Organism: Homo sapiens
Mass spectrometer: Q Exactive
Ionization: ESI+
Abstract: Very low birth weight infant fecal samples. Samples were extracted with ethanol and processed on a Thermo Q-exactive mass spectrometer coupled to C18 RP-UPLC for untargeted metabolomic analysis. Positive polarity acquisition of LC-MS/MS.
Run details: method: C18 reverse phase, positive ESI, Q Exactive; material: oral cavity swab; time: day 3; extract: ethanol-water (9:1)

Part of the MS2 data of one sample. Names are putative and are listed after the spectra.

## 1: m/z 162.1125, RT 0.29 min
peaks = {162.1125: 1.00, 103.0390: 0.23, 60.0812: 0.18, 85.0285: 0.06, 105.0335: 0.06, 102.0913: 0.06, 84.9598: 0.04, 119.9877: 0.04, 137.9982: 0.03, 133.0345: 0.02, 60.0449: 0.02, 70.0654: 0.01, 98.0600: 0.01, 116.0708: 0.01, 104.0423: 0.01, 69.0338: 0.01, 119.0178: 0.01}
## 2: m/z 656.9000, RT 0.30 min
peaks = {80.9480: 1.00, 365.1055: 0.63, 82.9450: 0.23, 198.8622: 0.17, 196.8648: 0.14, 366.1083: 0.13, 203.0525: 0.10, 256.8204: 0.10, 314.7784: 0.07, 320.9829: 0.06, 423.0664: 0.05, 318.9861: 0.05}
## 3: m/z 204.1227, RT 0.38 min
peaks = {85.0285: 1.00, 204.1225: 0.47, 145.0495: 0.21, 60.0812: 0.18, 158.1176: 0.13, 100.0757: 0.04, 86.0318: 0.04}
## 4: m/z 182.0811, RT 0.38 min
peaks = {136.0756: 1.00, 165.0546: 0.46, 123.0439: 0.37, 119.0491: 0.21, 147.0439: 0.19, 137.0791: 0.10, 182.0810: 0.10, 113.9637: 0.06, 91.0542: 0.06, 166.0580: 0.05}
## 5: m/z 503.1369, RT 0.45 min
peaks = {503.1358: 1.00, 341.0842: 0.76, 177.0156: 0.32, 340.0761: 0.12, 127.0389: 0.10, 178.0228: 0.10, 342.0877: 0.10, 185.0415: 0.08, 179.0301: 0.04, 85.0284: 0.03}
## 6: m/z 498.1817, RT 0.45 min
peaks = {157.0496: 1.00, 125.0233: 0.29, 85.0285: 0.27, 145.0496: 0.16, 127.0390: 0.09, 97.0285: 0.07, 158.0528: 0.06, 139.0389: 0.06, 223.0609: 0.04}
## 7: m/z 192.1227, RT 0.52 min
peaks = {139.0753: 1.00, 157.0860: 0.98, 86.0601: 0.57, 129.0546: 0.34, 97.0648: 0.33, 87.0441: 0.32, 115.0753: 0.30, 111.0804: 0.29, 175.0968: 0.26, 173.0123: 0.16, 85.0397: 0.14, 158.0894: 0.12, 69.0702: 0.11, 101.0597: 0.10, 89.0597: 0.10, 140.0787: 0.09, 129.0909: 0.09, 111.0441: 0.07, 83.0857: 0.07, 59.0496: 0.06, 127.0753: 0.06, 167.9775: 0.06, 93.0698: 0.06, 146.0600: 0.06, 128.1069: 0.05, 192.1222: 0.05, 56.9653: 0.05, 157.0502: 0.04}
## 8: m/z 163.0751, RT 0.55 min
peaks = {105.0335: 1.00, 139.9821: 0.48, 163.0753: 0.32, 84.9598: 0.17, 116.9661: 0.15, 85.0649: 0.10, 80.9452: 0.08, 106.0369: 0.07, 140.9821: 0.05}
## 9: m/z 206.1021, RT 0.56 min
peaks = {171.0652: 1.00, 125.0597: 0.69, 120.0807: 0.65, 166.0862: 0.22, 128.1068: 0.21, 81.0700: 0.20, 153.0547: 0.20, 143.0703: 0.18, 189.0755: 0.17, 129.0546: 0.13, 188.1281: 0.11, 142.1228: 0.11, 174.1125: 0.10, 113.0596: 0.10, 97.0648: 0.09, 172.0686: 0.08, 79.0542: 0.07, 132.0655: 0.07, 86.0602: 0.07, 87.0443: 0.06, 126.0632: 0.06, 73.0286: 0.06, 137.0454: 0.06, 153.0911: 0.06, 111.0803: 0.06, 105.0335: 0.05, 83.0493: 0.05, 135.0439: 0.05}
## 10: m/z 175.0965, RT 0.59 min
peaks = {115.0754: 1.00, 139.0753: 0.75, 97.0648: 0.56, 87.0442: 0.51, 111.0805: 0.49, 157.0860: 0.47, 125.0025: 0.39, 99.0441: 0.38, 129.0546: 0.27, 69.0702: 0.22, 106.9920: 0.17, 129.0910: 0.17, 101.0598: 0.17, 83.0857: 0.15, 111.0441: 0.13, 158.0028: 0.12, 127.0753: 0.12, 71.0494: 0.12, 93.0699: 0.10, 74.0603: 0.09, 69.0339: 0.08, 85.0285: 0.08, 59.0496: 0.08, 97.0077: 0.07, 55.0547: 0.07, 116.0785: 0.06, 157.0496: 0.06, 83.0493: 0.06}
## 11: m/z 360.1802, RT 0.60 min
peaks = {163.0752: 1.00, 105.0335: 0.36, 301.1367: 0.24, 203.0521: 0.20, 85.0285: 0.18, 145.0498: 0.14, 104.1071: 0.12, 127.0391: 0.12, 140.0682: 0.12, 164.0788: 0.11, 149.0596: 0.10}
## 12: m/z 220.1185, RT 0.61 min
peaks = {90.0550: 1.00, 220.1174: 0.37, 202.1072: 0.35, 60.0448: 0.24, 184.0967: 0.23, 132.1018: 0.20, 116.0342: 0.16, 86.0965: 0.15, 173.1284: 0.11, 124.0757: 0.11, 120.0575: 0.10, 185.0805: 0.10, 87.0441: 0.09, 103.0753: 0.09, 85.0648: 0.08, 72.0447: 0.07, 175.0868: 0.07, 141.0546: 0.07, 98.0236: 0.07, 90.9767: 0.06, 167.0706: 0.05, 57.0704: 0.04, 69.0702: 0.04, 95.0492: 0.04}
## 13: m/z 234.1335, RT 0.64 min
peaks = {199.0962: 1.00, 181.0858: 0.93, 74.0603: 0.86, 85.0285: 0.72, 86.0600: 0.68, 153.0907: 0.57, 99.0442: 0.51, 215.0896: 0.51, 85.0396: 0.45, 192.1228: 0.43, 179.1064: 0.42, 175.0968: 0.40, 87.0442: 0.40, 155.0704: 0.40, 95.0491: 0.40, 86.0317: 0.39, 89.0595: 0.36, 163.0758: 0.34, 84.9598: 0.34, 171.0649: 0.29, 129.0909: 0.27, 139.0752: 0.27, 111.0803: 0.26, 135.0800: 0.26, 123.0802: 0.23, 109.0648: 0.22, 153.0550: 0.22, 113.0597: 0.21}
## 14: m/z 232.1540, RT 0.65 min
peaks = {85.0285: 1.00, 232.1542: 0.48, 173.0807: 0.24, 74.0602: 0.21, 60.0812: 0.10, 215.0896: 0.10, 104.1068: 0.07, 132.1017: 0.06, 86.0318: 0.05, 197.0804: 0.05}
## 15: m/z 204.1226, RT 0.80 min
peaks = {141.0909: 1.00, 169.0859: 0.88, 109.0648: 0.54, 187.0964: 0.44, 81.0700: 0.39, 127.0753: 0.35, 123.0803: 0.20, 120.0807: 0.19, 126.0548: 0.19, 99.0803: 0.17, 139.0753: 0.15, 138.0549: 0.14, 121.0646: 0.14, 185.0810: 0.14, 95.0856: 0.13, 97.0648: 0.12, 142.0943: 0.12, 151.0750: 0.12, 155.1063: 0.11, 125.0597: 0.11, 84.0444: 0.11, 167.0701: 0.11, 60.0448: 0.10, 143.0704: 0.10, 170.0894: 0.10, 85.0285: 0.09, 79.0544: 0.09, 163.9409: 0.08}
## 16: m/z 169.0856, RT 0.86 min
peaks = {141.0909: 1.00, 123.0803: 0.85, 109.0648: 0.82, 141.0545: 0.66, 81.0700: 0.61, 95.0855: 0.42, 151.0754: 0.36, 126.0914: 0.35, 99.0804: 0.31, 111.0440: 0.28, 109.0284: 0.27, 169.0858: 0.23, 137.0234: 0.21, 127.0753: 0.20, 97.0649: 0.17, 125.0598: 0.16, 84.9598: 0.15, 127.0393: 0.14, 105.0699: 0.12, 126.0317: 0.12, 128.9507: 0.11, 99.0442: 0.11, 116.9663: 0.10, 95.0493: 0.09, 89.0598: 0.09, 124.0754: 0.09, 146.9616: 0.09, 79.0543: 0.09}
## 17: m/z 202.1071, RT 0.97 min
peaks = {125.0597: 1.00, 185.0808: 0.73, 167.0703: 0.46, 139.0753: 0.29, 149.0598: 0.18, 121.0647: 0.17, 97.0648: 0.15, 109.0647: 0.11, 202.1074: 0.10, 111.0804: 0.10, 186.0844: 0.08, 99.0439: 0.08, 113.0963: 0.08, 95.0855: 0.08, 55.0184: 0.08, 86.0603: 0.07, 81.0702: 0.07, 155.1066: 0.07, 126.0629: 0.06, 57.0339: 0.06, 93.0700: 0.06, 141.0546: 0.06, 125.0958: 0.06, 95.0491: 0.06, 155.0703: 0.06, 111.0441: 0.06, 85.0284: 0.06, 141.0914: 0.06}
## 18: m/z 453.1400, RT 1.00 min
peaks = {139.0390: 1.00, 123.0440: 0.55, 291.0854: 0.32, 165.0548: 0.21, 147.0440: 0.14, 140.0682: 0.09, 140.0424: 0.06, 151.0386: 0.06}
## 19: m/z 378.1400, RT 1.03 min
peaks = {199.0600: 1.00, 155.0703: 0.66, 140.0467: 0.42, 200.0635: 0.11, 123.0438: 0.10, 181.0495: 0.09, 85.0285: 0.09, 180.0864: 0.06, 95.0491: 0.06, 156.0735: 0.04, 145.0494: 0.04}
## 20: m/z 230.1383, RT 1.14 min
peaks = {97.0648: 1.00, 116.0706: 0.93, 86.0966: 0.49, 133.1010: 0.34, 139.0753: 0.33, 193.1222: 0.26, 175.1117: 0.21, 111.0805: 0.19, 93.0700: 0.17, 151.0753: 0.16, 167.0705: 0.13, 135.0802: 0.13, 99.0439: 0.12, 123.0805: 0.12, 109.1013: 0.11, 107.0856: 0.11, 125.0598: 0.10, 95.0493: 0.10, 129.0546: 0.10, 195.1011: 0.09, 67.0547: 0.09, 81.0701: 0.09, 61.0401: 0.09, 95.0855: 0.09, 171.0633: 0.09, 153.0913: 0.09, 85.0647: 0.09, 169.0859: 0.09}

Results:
1 (162.1125): The ion is C7H16NO3+.
Assigned peaks: m/z 162.1125 precursor; m/z 116.0708 C5H10NO2+ loss of C2H6O; m/z 103.0390 C4H7O3+ loss of C3H9N; m/z 102.0913 C5H12NO+ loss of C2H4O2; m/z 98.0600 C5H8NO+ loss of C2H8O2; m/z 85.0285 C4H5O2+ loss of C3H11NO; m/z 70.0654 C4H8N+ loss of C3H8O3; m/z 69.0338 C4H5O+ loss of C3H11NO2; m/z 60.0812 C3H10N+; m/z 60.0449 C2H6NO+
2 (656.9000): No annotation.
3 (204.1227): C9H18NO4, seen as [M]+. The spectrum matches Acetylcarnitine, C[N+](C)(C)CC(CC(=O)O)OC(C)=O (MSI level 2). In shorthand, CAR 2:0. (Lipids and lipid-like molecules > Fatty Acyls).
Assigned peaks: m/z 204.1225 precursor; m/z 145.0495 C6H9O4+ loss of C3H9N; m/z 85.0285 C4H5O2+ acylcarnitine marker; m/z 60.0812 C3H10N+ protonated trimethylamine
4 (182.0811): C9H11NO3, seen as [M+H]+. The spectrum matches Tyrosine, NC(Cc1ccc(O)cc1)C(=O)O (MSI level 2). Compound class: Organic acids and derivatives > Carboxylic acids and derivatives.
Assigned peaks: m/z 182.0810 precursor; m/z 165.0546 C9H9O3+ loss of NH3; m/z 147.0439 C9H7O2+ loss of H2O + NH3; m/z 136.0756 C8H10NO+ loss of CH2O2; m/z 123.0439 C7H7O2+ loss of C2H5NO; m/z 119.0491 C8H7O+ loss of CH5NO2; m/z 91.0542 C7H7+ loss of C2H5NO3
5 (503.1369): Ion C19H28NaO14+, likely [M+Na]+ of C19H28O14; structure open. Likely class: Organooxygen compounds.
Assigned peaks: m/z 503.1358 precursor; m/z 341.0842 C13H18NaO9+; m/z 340.0761 C13H17NaO9+•; m/z 185.0415 C6H10NaO5+; m/z 178.0228 C7H7NaO4+•; m/z 177.0156 C7H6NaO4+; m/z 127.0389 C6H7O3+; m/z 85.0284 C4H5O2+
Candidates for C19H28O14 [M+Na]+, with the chance of each: COc1cc(O)cc(OC2OC(CO)C(O)C(O)C2O)c1OC1OC(CO)C(O)C(O)C1O (in silico): 0.11; COc1c(OC2OC(CO)C(O)C(O)C2O)ccc(OC2OC(CO)C(O)C(O)C2O)c1O (in silico): 0.04; COc1cc(OC2OC(CO)C(O)C(O)C2O)cc(O)c1OC1OC(CO)C(O)C(O)C1O (in silico): 0.04; none of these: 0.81
6 (498.1817): Level 3: related to the [M+NH4]+ ion of Orcinol gentiobioside, Cc1cc(O)cc(OC2OC(COC3OC(CO)C(O)C(O)C3O)C(O)C(O)C2O)c1, with +O2 (+31.9898 Da). (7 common, 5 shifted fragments) Ion C19H32NO14+, neutral C19H28O14. Reads as two more oxygens. The formula is firmer than the structure.
Assigned peaks: m/z 223.0609 C11H11O5+; m/z 157.0496 C7H9O4+; m/z 145.0496 C6H9O4+; m/z 139.0389 C7H7O3+; m/z 127.0390 C6H7O3+; m/z 97.0285 C5H5O2+; m/z 85.0285 C4H5O2+
7 (192.1227): The ion is C8H18NO4+.
Assigned peaks: m/z 192.1222 precursor; m/z 175.0968 C8H15O4+ loss of NH3; m/z 157.0860 C8H13O3+ loss of H2O + NH3; m/z 139.0753 C8H11O2+ loss of 2 H2O + NH3; m/z 129.0909 C7H13O2+ loss of CH5NO2; m/z 129.0546 C6H9O3+ loss of C2H9NO; m/z 127.0753 C7H11O2+ loss of CH7NO2; m/z 115.0753 C6H11O2+ loss of C2H7NO2; m/z 111.0804 C7H11O+ loss of CH7NO3; m/z 111.0441 C6H7O2+ loss of C2H11NO2; m/z 101.0597 C5H9O2+ loss of C3H9NO2; m/z 97.0648 C6H9O+ loss of C2H9NO3; m/z 93.0698 C7H9+ loss of CH9NO4; m/z 89.0597 C4H9O2+; m/z 87.0441 C4H7O2+; m/z 83.0857 C6H11+; m/z 69.0702 C5H9+; m/z 59.0496 C3H7O+
8 (163.0751): The ion is C10H11O2+.
Assigned peaks: m/z 163.0753 precursor; m/z 105.0335 C7H5O+ loss of C3H6O
Candidates, with the chance of each: Benzoylacetone, CC(=O)CC(=O)c1ccccc1 as [M+H]+: 0.30; 2-hydroxypropyl benzoate, CC(O)COC(=O)c1ccccc1 as [M+H-H2O]+: 0.04; none of these: 0.66
9 (206.1021): The ion is C8H16NO5+.
Assigned peaks: m/z 189.0755 C8H13O5+ loss of NH3; m/z 171.0652 C8H11O4+ loss of H2O + NH3; m/z 153.0547 C8H9O3+ loss of 2 H2O + NH3; m/z 143.0703 C7H11O3+ loss of CH5NO2; m/z 137.0454 C4H9O5+ loss of C4H7N; m/z 135.0439 C8H7O2+ loss of H9NO3; m/z 129.0546 C6H9O3+ loss of C2H7NO2; m/z 125.0597 C7H9O2+ loss of CH7NO3; m/z 113.0596 C6H9O2+ loss of C2H7NO3; m/z 111.0803 C7H11O+ loss of CH5NO4; m/z 105.0335 C7H5O+; m/z 97.0648 C6H9O+; m/z 87.0443 C4H7O2+; m/z 83.0493 C5H7O+; m/z 81.0700 C6H9+; m/z 79.0542 C6H7+; m/z 73.0286 C3H5O2+
10 (175.0965): The ion is C8H15O4+.
Assigned peaks: m/z 157.0860 C8H13O3+ loss of H2O; m/z 139.0753 C8H11O2+ loss of 2 H2O; m/z 129.0910 C7H13O2+ loss of CH2O2; m/z 129.0546 C6H9O3+ loss of C2H6O; m/z 127.0753 C7H11O2+ loss of CH4O2; m/z 115.0754 C6H11O2+ loss of C2H4O2; m/z 111.0805 C7H11O+ loss of CH2O2 + H2O; m/z 111.0441 C6H7O2+ loss of C2H8O2; m/z 101.0598 C5H9O2+ loss of C3H6O2; m/z 99.0441 C5H7O2+ loss of C3H8O2; m/z 97.0648 C6H9O+ loss of C2H6O3; m/z 93.0699 C7H9+ loss of CH6O4; m/z 87.0442 C4H7O2+ loss of C4H8O2; m/z 85.0285 C4H5O2+ loss of C4H10O2; m/z 83.0857 C6H11+ loss of C2H4O4; m/z 83.0493 C5H7O+ loss of C3H8O3; m/z 71.0494 C4H7O+; m/z 69.0702 C5H9+; m/z 69.0339 C4H5O+; m/z 59.0496 C3H7O+; m/z 55.0547 C4H7+
11 (360.1802): The ion is C20H26NO5+.
Assigned peaks: m/z 163.0752 C10H11O2+; m/z 149.0596 C9H9O2+; m/z 145.0498 C6H9O4+; m/z 127.0391 C6H7O3+; m/z 105.0335 C7H5O+; m/z 104.1071 C5H14NO+; m/z 85.0285 C4H5O2+
Candidates for C20H22O5 [M+NH4]+, with the chance of each: Di(propylene glycol) dibenzoate, CC(COCC(C)OC(=O)c1ccccc1)OC(=O)c1ccccc1: 0.11; none of these: 0.89
12 (220.1185): The ion is C9H18NO5+.
Assigned peaks: m/z 220.1174 precursor; m/z 202.1072 C9H16NO4+ loss of H2O; m/z 185.0805 C9H13O4+ loss of H2O + NH3; m/z 184.0967 C9H14NO3+ loss of 2 H2O; m/z 167.0706 C9H11O3+ loss of 2 H2O + NH3; m/z 141.0546 C7H9O3+ loss of C2H9NO2; m/z 132.1018 C6H14NO2+ loss of C3H4O3; m/z 124.0757 C7H10NO+ loss of C2H8O4; m/z 116.0342 C4H6NO3+; m/z 103.0753 C5H11O2+; m/z 98.0236 C4H4NO2+; m/z 95.0492 C6H7O+; m/z 90.0550 C3H8NO2+; m/z 87.0441 C4H7O2+; m/z 86.0965 C5H12N+; m/z 85.0648 C5H9O+; m/z 72.0447 C3H6NO+; m/z 69.0702 C5H9+; m/z 60.0448 C2H6NO+; m/z 57.0704 C4H9+
13 (234.1335): The ion is C10H20NO5+.
Assigned peaks: m/z 199.0962 C10H15O4+ loss of H2O + NH3; m/z 192.1228 C8H18NO4+ loss of C2H2O; m/z 181.0858 C10H13O3+ loss of 2 H2O + NH3; m/z 175.0968 C8H15O4+ loss of C2H5NO; m/z 171.0649 C8H11O4+ loss of C2H9NO; m/z 163.0758 C10H11O2+ loss of H9NO3; m/z 155.0704 C8H11O3+ loss of C2H9NO2; m/z 153.0907 C9H13O2+ loss of CH7NO3; m/z 153.0550 C8H9O3+ loss of C2H11NO2; m/z 139.0752 C8H11O2+ loss of C2H9NO3; m/z 135.0800 C9H11O+ loss of CH9NO4; m/z 129.0909 C7H13O2+; m/z 123.0802 C8H11O+; m/z 113.0597 C6H9O2+; m/z 111.0803 C7H11O+; m/z 109.0648 C7H9O+; m/z 99.0442 C5H7O2+; m/z 95.0491 C6H7O+; m/z 89.0595 C4H9O2+; m/z 87.0442 C4H7O2+; m/z 85.0285 C4H5O2+
14 (232.1540): Lipid: CAR 4:0 (C11H21NO4, [M+H]+).
Assigned peaks: m/z 232.1542 precursor; m/z 173.0807 C8H13O4+ loss of C3H9N; m/z 132.1017 C6H14NO2+; m/z 104.1068 C5H14NO+; m/z 85.0285 C4H5O2+; m/z 74.0602 C3H8NO+; m/z 60.0812 C3H10N+
15 (204.1226): The ion is C9H18NO4+.
Assigned peaks: m/z 187.0964 C9H15O4+ loss of NH3; m/z 169.0859 C9H13O3+ loss of H2O + NH3; m/z 151.0750 C9H11O2+ loss of 2 H2O + NH3; m/z 143.0704 C7H11O3+ loss of C2H7NO; m/z 141.0909 C8H13O2+ loss of CH5NO2; m/z 139.0753 C8H11O2+ loss of CH7NO2; m/z 127.0753 C7H11O2+ loss of C2H7NO2; m/z 125.0597 C7H9O2+ loss of C2H9NO2; m/z 123.0803 C8H11O+ loss of CH7NO3; m/z 121.0646 C8H9O+ loss of CH9NO3; m/z 109.0648 C7H9O+ loss of C2H9NO3; m/z 99.0803 C6H11O+; m/z 97.0648 C6H9O+; m/z 95.0856 C7H11+; m/z 85.0285 C4H5O2+; m/z 81.0700 C6H9+; m/z 79.0544 C6H7+
16 (169.0856): The ion is C9H13O3+.
Assigned peaks: m/z 169.0858 precursor; m/z 151.0754 C9H11O2+ loss of H2O; m/z 141.0909 C8H13O2+ loss of CO; m/z 141.0545 C7H9O3+ loss of C2H4; m/z 127.0753 C7H11O2+ loss of C2H2O; m/z 127.0393 C6H7O3+ loss of C3H6; m/z 126.0317 C6H6O3+•; m/z 125.0598 C7H9O2+ loss of C2H4O; m/z 123.0803 C8H11O+ loss of CH2O2; m/z 111.0440 C6H7O2+ loss of C3H6O; m/z 109.0648 C7H9O+ loss of C2H4O2; m/z 109.0284 C6H5O2+ loss of C3H8O; m/z 105.0699 C8H9+ loss of CH2O2 + H2O; m/z 99.0804 C6H11O+ loss of C3H2O2; m/z 99.0442 C5H7O2+ loss of C4H6O; m/z 97.0649 C6H9O+ loss of C3H4O2; m/z 95.0855 C7H11+ loss of C2H2O3; m/z 95.0493 C6H7O+ loss of C3H6O2; m/z 89.0598 C4H9O2+ loss of C5H4O; m/z 81.0700 C6H9+ loss of C3H4O3; m/z 79.0543 C6H7+ loss of C3H6O3
17 (202.1071): The ion is C9H16NO4+.
Assigned peaks: m/z 202.1074 precursor; m/z 185.0808 C9H13O4+ loss of NH3; m/z 167.0703 C9H11O3+ loss of H2O + NH3; m/z 155.0703 C8H11O3+ loss of CH5NO; m/z 149.0598 C9H9O2+ loss of 2 H2O + NH3; m/z 141.0914 C8H13O2+ loss of CH3NO2; m/z 141.0546 C7H9O3+ loss of C2H7NO; m/z 139.0753 C8H11O2+ loss of CH5NO2; m/z 125.0958 C8H13O+ loss of CH3NO3; m/z 125.0597 C7H9O2+ loss of C2H7NO2; m/z 121.0647 C8H9O+ loss of CH7NO3; m/z 113.0963 C7H13O+ loss of C2H3NO3; m/z 111.0804 C7H11O+ loss of C2H5NO3; m/z 111.0441 C6H7O2+ loss of C3H9NO2; m/z 109.0647 C7H9O+ loss of C2H7NO3; m/z 99.0439 C5H7O2+; m/z 97.0648 C6H9O+; m/z 95.0855 C7H11+; m/z 95.0491 C6H7O+; m/z 93.0700 C7H9+; m/z 85.0284 C4H5O2+; m/z 81.0702 C6H9+; m/z 57.0339 C3H5O+; m/z 55.0184 C3H3O+
18 (453.1400): Ion C21H25O11+, likely [M+H]+ of C21H24O11; structure open. Likely class: Flavonoids.
Assigned peaks: m/z 291.0854 C15H15O6+; m/z 165.0548 C9H9O3+; m/z 151.0386 C8H7O3+; m/z 147.0440 C9H7O2+; m/z 139.0390 C7H7O3+; m/z 123.0440 C7H7O2+
Candidates for C21H24O11 [M+H]+, with the chance of each: Catechin 7-O-glucopyranoside, OCC1OC(Oc2cc(O)c3c(c2)OC(c2ccc(O)c(O)c2)C(O)C3)C(O)C(O)C1O: 0.50; Catechin-5-O-glucoside, OCC1OC(Oc2cc(O)cc3c2CC(O)C(c2ccc(O)c(O)c2)O3)C(O)C(O)C1O: 0.17; Catechin 4'-O-glucopyranoside, OCC1OC(Oc2ccc(C3Oc4cc(O)cc(O)c4CC3O)cc2O)C(O)C(O)C1O: 0.07; Catechin 3'-glucoside, OCC1OC(Oc2cc(C3Oc4cc(O)cc(O)c4CC3O)ccc2O)C(O)C(O)C1O: 0.05; none of these: 0.21
19 (378.1400): Glucosyringic acid, COc1cc(C(=O)O)cc(OC)c1OC1OC(CO)C(O)C(O)C1O or a close isomer (C15H20O10, [M+NH4]+). Likely class: Tannins.
Assigned peaks: m/z 199.0600 C9H11O5+; m/z 181.0495 C9H9O4+; m/z 180.0864 C6H14NO5+; m/z 155.0703 C8H11O3+; m/z 145.0494 C6H9O4+; m/z 140.0467 C7H8O3+•; m/z 123.0438 C7H7O2+; m/z 95.0491 C6H7O+; m/z 85.0285 C4H5O2+
Candidates for C15H20O10 [M+NH4]+, with the chance of each: Glucosyringic acid, COc1cc(C(=O)O)cc(OC)c1OC1OC(CO)C(O)C(O)C1O: 0.40; Benzoic acid + 1O, 2MeO, O-Hex, COc1cc(C(=O)OC2OC(CO)C(O)C(O)C2O)cc(OC)c1O: 0.12; none of these: 0.48
20 (230.1383): The ion is C11H20NO4+.
Assigned peaks: m/z 195.1011 C11H15O3+ loss of H2O + NH3; m/z 169.0859 C9H13O3+ loss of C2H7NO; m/z 167.0705 C9H11O3+ loss of C2H9NO; m/z 153.0913 C9H13O2+ loss of C2H7NO2; m/z 151.0753 C9H11O2+ loss of C2H9NO2; m/z 139.0753 C8H11O2+ loss of C3H9NO2; m/z 135.0802 C9H11O+ loss of C2H9NO3; m/z 133.1010 C10H13+ loss of CH7NO4; m/z 129.0546 C6H9O3+; m/z 125.0598 C7H9O2+; m/z 123.0805 C8H11O+; m/z 111.0805 C7H11O+; m/z 109.1013 C8H13+; m/z 107.0856 C8H11+; m/z 99.0439 C5H7O2+; m/z 97.0648 C6H9O+; m/z 95.0855 C7H11+; m/z 95.0493 C6H7O+; m/z 93.0700 C7H9+; m/z 85.0647 C5H9O+; m/z 81.0701 C6H9+; m/z 67.0547 C5H7+
